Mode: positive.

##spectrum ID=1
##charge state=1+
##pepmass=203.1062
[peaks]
mass = 161.0963, intensity = 398, ann = C11H13O+ (C2H2O lost)
mass = 175.1119, intensity = 105, ann = C12H15O+ (CO lost)
mass = 203.1067, intensity = 999, ann = C13H15O2+ (precursor)
END
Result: Ion formula C13H15O2+; adduct and structure open. RT 5.2 min.

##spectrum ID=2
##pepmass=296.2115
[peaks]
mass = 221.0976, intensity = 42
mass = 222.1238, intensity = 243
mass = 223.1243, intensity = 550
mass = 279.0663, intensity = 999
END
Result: Unassigned. RT 5.2 min.

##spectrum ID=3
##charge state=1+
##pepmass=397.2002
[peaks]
mass = 95.0489, intensity = 78, ann = C6H7O+
mass = 101.0232, intensity = 150, ann = C4H5O3+
mass = 107.0854, intensity = 125, ann = C8H11+
mass = 119.0855, intensity = 999, ann = C9H11+
mass = 133.0649, intensity = 304, ann = C9H9O+
mass = 135.0804, intensity = 678, ann = C9H11O+
mass = 149.0962, intensity = 78, ann = C10H13O+
mass = 199.1119, intensity = 81, ann = C14H15O+
mass = 207.1017, intensity = 470, ann = C12H15O3+
mass = 263.1280, intensity = 83, ann = C15H19O4+
END
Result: Tentative composition C24H29O5+. RT 5.8 min.

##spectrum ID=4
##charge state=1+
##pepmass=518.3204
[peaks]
mass = 104.1067, intensity = 204, ann = C5H14NO+
mass = 146.9816, intensity = 650, ann = C2H5NaO4P+
mass = 313.2735, intensity = 437, ann = C19H37O3+
mass = 459.2478, intensity = 999, ann = C21H41NaO7P+ (C3H9N lost)
mass = 518.3214, intensity = 163, ann = C24H50NNaO7P+ (precursor)
END
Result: [M+Na]+ of C24H50NO7P. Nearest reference: LPC 16:0; the fit is partial. Class: lysophosphatidylcholine. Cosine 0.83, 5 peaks. RT 7.3 min.

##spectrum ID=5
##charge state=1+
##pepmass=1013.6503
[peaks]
mass = 104.1068, intensity = 482, ann = C5H14NO+
mass = 146.9819, intensity = 38
mass = 313.2742, intensity = 25
mass = 459.2485, intensity = 999
mass = 460.2515, intensity = 126
mass = 518.3220, intensity = 426
mass = 519.3244, intensity = 64
END
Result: Ion formula C48H100N2NaO14P2+; adduct and structure open. Class: Glycerophospholipids. RT 7.4 min.

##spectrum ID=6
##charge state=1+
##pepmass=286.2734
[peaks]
mass = 268.2636, intensity = 995, ann = C17H34NO+ (H2O lost)
mass = 269.2670, intensity = 62
mass = 286.2739, intensity = 999, ann = C17H36NO2+ (precursor)
END
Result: Likely formula C17H35NO2 ([M+H]+, ion C17H36NO2+). RT 8.6 min.

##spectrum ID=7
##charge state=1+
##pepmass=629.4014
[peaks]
mass = 163.0000, intensity = 53, ann = C6H4NaO4+
mass = 181.0107, intensity = 142, ann = C6H6NaO5+
mass = 199.0212, intensity = 999, ann = C6H8NaO6+
mass = 452.3623, intensity = 31
mass = 453.3698, intensity = 135, ann = C29H50NaO2+
mass = 629.4017, intensity = 377, ann = C35H58NaO8+ (precursor)
END
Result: Likely formula C35H58O8 ([M+Na]+, ion C35H58NaO8+). RT 9.8 min.
Chance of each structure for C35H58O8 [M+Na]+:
- Cc1c(C)c2c(c(C)c1OC1OC(C(=O)O)C(O)C(O)C1O)CCC(C)(CCCC(C)CCCC(C)CCCC(C)C)O2 (in silico) (14%)
- something else (86%)

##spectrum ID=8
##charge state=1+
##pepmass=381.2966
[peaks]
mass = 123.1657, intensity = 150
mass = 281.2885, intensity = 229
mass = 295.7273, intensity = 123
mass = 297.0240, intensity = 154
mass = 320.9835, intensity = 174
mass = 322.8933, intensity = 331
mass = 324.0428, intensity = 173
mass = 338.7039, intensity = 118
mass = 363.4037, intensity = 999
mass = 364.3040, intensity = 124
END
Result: No confident match or formula. RT 11.7 min.

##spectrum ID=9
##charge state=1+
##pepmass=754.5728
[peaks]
mass = 93.0697, intensity = 31
mass = 95.0853, intensity = 63, ann = C7H11+
mass = 107.0855, intensity = 28
mass = 109.1011, intensity = 39
mass = 121.1012, intensity = 32
mass = 294.3156, intensity = 107, ann = C20H40N+
mass = 363.2897, intensity = 999, ann = C23H39O3+
mass = 364.2926, intensity = 205
mass = 392.2926, intensity = 201, ann = C20H43NO4P+
mass = 393.2963, intensity = 36
END
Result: Ion formula C43H81NO7P+; adduct and structure open. Class: Glycerophospholipids. RT 22.2 min.

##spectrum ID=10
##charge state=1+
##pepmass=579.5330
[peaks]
mass = 95.0852, intensity = 301, ann = C7H11+
mass = 97.1009, intensity = 130, ann = C7H13+
mass = 109.1011, intensity = 223, ann = C8H13+
mass = 111.1167, intensity = 61, ann = C8H15+
mass = 123.1168, intensity = 137, ann = C9H15+
mass = 137.1325, intensity = 70, ann = C10H17+
mass = 151.1480, intensity = 35, ann = C11H19+
mass = 239.2370, intensity = 115, ann = C16H31O+
mass = 267.2680, intensity = 71, ann = C18H35O+
mass = 579.5341, intensity = 999, ann = C37H71O4+ (precursor)
END
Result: Ion formula C37H71O4+; adduct and structure open. Class: Glycerolipids. RT 24.1 min.

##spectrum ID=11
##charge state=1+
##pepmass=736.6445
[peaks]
mass = 437.4288, intensity = 235
mass = 439.3649, intensity = 999
mass = 463.3699, intensity = 298
mass = 465.4085, intensity = 90
mass = 491.3955, intensity = 448, ann = C30H53NO4+•
mass = 519.4452, intensity = 185
mass = 547.4498, intensity = 304
mass = 575.5027, intensity = 269, ann = C37H67O4+
mass = 701.5933, intensity = 192
mass = 719.6129, intensity = 165
END
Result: Ion formula C45H86NO6+; adduct and structure open. Class: Glycerolipids. RT 25.2 min.

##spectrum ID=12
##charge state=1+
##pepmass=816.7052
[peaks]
mass = 95.0852, intensity = 410, ann = C7H11+
mass = 109.1009, intensity = 320, ann = C8H13+
mass = 203.1794, intensity = 268, ann = C15H23+
mass = 285.2422, intensity = 276, ann = C17H33O3+
mass = 313.2736, intensity = 270, ann = C19H37O3+
mass = 495.4406, intensity = 999, ann = C31H59O4+
mass = 523.4715, intensity = 350, ann = C33H63O4+
mass = 543.4402, intensity = 475, ann = C35H59O4+
mass = 549.4869, intensity = 729, ann = C35H65O4+
mass = 571.4722, intensity = 335, ann = C37H63O4+
END
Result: [M+NH4]+ of TG 48:4, C51H90O6 (rule-based lipid annotation). RT 26.4 min.

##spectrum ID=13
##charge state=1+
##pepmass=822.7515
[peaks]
mass = 95.0852, intensity = 162, ann = C7H11+
mass = 109.1010, intensity = 119, ann = C8H13+
mass = 123.1167, intensity = 87, ann = C9H15+
mass = 211.2057, intensity = 73, ann = C14H27O+
mass = 239.2368, intensity = 117, ann = C16H31O+
mass = 313.2737, intensity = 122, ann = C19H37O3+
mass = 523.4719, intensity = 631, ann = C33H63O4+
mass = 549.4872, intensity = 999, ann = C35H65O4+
mass = 551.5033, intensity = 386, ann = C35H67O4+
mass = 577.5184, intensity = 462, ann = C37H69O4+
END
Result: Level 3: TG 48:1 | C51H96O6 | [M+NH4]+. RT 27.7 min.

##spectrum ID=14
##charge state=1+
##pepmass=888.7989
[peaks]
mass = 575.4885, intensity = 35
mass = 589.5285, intensity = 999
mass = 590.3278, intensity = 22
mass = 591.4885, intensity = 261
mass = 601.5567, intensity = 317, ann = C40H73O3+
mass = 603.5043, intensity = 462
mass = 615.5222, intensity = 40
mass = 617.5483, intensity = 24
mass = 853.7151, intensity = 37
mass = 871.7532, intensity = 329
END
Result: Ion formula C56H106NO6+; adduct and structure open. RT 27.7 min.

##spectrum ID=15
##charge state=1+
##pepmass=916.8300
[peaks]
mass = 95.0852, intensity = 141, ann = C7H11+
mass = 109.1010, intensity = 105, ann = C8H13+
mass = 121.1010, intensity = 96, ann = C9H13+
mass = 135.1168, intensity = 110, ann = C10H15+
mass = 265.2523, intensity = 149, ann = C18H33O+
mass = 591.5342, intensity = 107, ann = C38H71O4+
mass = 603.5341, intensity = 506, ann = C39H71O4+
mass = 617.5499, intensity = 999, ann = C40H73O4+
mass = 619.5656, intensity = 115, ann = C40H75O4+
mass = 629.5501, intensity = 109, ann = C41H73O4+
END
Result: Lipid: TG 55:3 (C58H106O6, [M+NH4]+). Sum composition; the individual chains are not resolved. RT 28.2 min.

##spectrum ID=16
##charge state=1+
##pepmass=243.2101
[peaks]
mass = 95.0852, intensity = 39, ann = C7H11+
mass = 109.1010, intensity = 40, ann = C8H13+
mass = 121.1010, intensity = 37, ann = C9H13+
mass = 133.1012, intensity = 55, ann = C10H13+
mass = 135.1169, intensity = 90, ann = C10H15+
mass = 147.1169, intensity = 122, ann = C11H15+ (C7H12 lost)
mass = 149.1324, intensity = 47, ann = C11H17+ (C7H10 lost)
mass = 161.1324, intensity = 97, ann = C12H17+ (C6H10 lost)
mass = 187.1481, intensity = 60, ann = C14H19+ (C4H8 lost)
mass = 243.2105, intensity = 999, ann = C18H27+ (precursor)
END
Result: Ion formula C18H27+; adduct and structure open. RT 29.1 min.

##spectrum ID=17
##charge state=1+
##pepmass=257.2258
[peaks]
mass = 95.0852, intensity = 39, ann = C7H11+
mass = 109.1010, intensity = 47, ann = C8H13+
mass = 121.1010, intensity = 42, ann = C9H13+
mass = 135.1168, intensity = 88, ann = C10H15+
mass = 147.1168, intensity = 115, ann = C11H15+
mass = 149.1324, intensity = 76, ann = C11H17+
mass = 161.1324, intensity = 121, ann = C12H17+ (C7H12 lost)
mass = 175.1480, intensity = 94, ann = C13H19+ (C6H10 lost)
mass = 201.1638, intensity = 60, ann = C15H21+ (C4H8 lost)
mass = 257.2260, intensity = 999, ann = C19H29+ (precursor)
END
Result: Ion formula C19H29+; adduct and structure open. Class: Steroids and steroid derivatives. RT 29.1 min.
Chance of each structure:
- Androstane-3,17-diol, CC12CCC3C(CCC4CC(O)CCC43C)C1CCC2O as [M+H-2H2O]+ (8%)
- CC12CCCC1C1CC=C3CC(O)CCC3(C)C1CC2 as [M+H-H2O]+ (8%)
- CC12CCCC=C1CCC1C2CCC2(C)C(O)CCC12 as [M+H-H2O]+ (8%)
- something else (76%)

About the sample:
Organism: Homo sapiens
Study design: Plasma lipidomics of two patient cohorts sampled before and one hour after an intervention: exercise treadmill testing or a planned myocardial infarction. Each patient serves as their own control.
Extract: modified Folch chloroform/methanol
Method: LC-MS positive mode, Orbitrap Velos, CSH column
Material: plasma
Data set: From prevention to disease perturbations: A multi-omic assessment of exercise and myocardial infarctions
